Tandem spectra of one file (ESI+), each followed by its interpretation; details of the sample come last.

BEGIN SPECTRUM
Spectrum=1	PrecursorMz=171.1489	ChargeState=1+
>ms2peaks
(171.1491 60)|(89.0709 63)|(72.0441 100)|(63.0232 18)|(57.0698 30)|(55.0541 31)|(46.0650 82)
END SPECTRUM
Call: Best structure, with high confidence: 3-Cyclohexyl-1,1-dimethylurea, CN(C)C(=O)NC1CCCCC1 (C9H18N2O, [M+H]+). Class: Organic carbonic acids and derivatives. RT 0.5 min. Collision energy 50.
Candidates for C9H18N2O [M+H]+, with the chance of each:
3-Cyclohexyl-1,1-dimethylurea, CN(C)C(=O)NC1CCCCC1 (90%)
none of these (10%)
Peak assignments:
171.1491 precursor
89.0709 C3H9N2O+ (C6H10 lost)
72.0441 C3H6NO+ (C6H13N lost)
63.0232 C5H3+
57.0698 C4H9+
55.0541 C4H7+
46.0650 C2H8N+

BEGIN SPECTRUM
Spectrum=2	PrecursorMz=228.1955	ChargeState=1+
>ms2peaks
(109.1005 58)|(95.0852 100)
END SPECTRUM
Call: Composition C13H26NO2+; not identified further. RT 0.6 min. Collision energy 50.
Peak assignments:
109.1005 C8H13+
95.0852 C7H11+

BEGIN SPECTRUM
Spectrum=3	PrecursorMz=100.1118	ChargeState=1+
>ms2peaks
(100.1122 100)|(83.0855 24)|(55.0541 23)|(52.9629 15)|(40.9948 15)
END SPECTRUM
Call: Composition C6H14N+; not identified further. RT 0.6 min. Collision energy 50.
Peak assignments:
100.1122 precursor
83.0855 C6H11+ (NH3 lost)
55.0541 C4H7+ (C2H7N lost)

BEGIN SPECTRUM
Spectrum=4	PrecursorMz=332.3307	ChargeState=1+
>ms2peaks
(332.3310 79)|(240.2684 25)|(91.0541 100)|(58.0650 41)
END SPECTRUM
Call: [M]+ of C23H42N: Benzyl-dimethyl-tetradecylammonium, CCCCCCCCCCCCCC[N+](C)(C)Cc1ccccc1, or an isomer much like it. Class: Benzene and substituted derivatives. RT 0.5 min. Collision energy 50.
Candidates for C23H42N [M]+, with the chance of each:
Benzyl-dimethyl-tetradecylammonium, CCCCCCCCCCCCCC[N+](C)(C)Cc1ccccc1 (97%)
none of these (3%)
Peak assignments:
332.3310 precursor
240.2684 C16H34N+ (C7H8 lost)
91.0541 C7H7+
58.0650 C3H8N+

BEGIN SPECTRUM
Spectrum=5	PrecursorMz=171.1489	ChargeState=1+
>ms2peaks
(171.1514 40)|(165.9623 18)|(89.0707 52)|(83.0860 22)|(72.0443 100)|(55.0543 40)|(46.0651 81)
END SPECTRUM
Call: Best structure, with high confidence: 3-Cyclohexyl-1,1-dimethylurea, CN(C)C(=O)NC1CCCCC1 (C9H18N2O, [M+H]+). Class: Organic carbonic acids and derivatives. RT 0.6 min. Collision energy 50.
Candidates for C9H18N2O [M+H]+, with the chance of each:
3-Cyclohexyl-1,1-dimethylurea, CN(C)C(=O)NC1CCCCC1 (92%)
none of these (8%)
Peak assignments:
89.0707 C3H9N2O+ (C6H10 lost)
83.0860 C6H11+ (piece *C1CCCCC1)
72.0443 C3H6NO+ (C6H13N lost)
55.0543 C4H7+
46.0651 C2H8N+

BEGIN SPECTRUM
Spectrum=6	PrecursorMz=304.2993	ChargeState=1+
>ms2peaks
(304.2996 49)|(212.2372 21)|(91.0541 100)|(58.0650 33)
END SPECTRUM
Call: [M]+ of C21H38N: Benzododecinium, CCCCCCCCCCCC[N+](C)(C)Cc1ccccc1, or an isomer much like it. Class: Benzene and substituted derivatives. RT 0.6 min. Collision energy 50.
Candidates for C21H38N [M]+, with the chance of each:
Benzododecinium, CCCCCCCCCCCC[N+](C)(C)Cc1ccccc1 (97%)
none of these (3%)
Peak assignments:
304.2996 precursor
212.2372 C14H30N+ (C7H8 lost)
91.0541 C7H7+
58.0650 C3H8N+

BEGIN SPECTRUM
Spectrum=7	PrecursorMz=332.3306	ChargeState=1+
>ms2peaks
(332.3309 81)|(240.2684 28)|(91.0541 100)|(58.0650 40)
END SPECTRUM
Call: [M]+ of C23H42N: Benzyl-dimethyl-tetradecylammonium, CCCCCCCCCCCCCC[N+](C)(C)Cc1ccccc1, or an isomer much like it. RT 0.6 min. Collision energy 50.
Candidates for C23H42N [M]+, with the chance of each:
Benzyl-dimethyl-tetradecylammonium, CCCCCCCCCCCCCC[N+](C)(C)Cc1ccccc1 (97%)
none of these (3%)
Peak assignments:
332.3309 precursor
240.2684 C16H34N+ (C7H8 lost)
91.0541 C7H7+
58.0650 C3H8N+

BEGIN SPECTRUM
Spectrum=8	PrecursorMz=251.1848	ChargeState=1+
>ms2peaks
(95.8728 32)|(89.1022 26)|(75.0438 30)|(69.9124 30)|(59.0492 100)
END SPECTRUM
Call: Composition C12H27O5+; not identified further. RT 0.6 min. Collision energy 50.
Candidates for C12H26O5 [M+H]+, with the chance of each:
Tetrapropylene glycol, CC(O)COC(C)COC(C)COC(C)CO (28%)
CC(O)COC(C)COCC(C)OCC(C)O (3%)
none of these (69%)
Peak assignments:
75.0438 C3H7O2+
59.0492 C3H7O+

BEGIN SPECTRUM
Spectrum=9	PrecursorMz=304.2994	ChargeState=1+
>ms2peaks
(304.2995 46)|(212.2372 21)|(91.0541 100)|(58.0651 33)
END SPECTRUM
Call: Composition C21H38N+; not identified further. Class: Benzene and substituted derivatives. RT 0.5 min. Collision energy 50.
Peak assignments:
304.2995 precursor
212.2372 C14H30N+ (C7H8 lost)
91.0541 C7H7+
58.0651 C3H8N+

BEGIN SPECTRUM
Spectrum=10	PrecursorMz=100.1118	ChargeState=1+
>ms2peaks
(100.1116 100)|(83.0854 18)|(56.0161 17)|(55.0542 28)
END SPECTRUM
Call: Composition C6H14N+; not identified further. RT 0.6 min. Collision energy 50.
Peak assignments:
100.1116 precursor
83.0854 C6H11+ (NH3 lost)
55.0542 C4H7+ (C2H7N lost)

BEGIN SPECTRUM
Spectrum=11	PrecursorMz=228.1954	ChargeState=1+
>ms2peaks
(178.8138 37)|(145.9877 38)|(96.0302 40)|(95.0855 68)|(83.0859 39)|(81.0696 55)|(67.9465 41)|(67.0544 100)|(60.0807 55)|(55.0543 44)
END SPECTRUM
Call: Composition C13H26NO2+; not identified further. RT 0.5 min. Collision energy 50.
Peak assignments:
95.0855 C7H11+
83.0859 C6H11+
81.0696 C6H9+
67.0544 C5H7+
60.0807 C3H10N+
55.0543 C4H7+

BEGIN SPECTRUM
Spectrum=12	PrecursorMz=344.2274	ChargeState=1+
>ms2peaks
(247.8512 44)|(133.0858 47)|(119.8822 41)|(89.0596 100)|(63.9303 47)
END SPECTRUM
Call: Best structure, with high confidence: heptaethylene glycol, OCCOCCOCCOCCOCCOCCOCCO (C14H30O8, [M+NH4]+). RT 0.6 min. Collision energy 50.
Candidates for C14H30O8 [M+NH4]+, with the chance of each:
heptaethylene glycol, OCCOCCOCCOCCOCCOCCOCCO (96%)
none of these (4%)
Peak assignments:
133.0858 C6H13O3+ (piece *CCOCCOCCO)
89.0596 C4H9O2+ (piece *CCOCCO)

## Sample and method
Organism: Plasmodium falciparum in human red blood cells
Instrument: Thermo Orbitrap Exploris 240
This injection: health: infected; strain: PfD7-GFP; treatment: vehicle (DMSO); time: 12 h; material: red blood cells; chromatography: HILIC; Atlantis Premier BEH Z-HILIC (100 x 2.1mm, 1.7um)
Title: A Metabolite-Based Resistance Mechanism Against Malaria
